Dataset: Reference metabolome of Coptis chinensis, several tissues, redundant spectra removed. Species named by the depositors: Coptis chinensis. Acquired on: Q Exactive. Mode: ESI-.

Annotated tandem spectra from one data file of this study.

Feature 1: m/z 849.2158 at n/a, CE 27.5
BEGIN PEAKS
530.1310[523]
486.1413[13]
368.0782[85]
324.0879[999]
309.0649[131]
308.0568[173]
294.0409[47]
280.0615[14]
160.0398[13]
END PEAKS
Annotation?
No annotation.

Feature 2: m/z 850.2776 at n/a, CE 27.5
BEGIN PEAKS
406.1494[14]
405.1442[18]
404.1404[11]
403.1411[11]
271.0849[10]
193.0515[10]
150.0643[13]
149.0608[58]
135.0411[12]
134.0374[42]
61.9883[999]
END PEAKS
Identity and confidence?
No confident match or formula.

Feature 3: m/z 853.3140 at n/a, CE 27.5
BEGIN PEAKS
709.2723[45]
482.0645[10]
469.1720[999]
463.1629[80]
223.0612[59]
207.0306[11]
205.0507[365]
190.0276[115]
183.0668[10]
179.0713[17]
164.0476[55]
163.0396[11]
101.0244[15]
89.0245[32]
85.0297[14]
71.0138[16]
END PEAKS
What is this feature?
Unassigned.
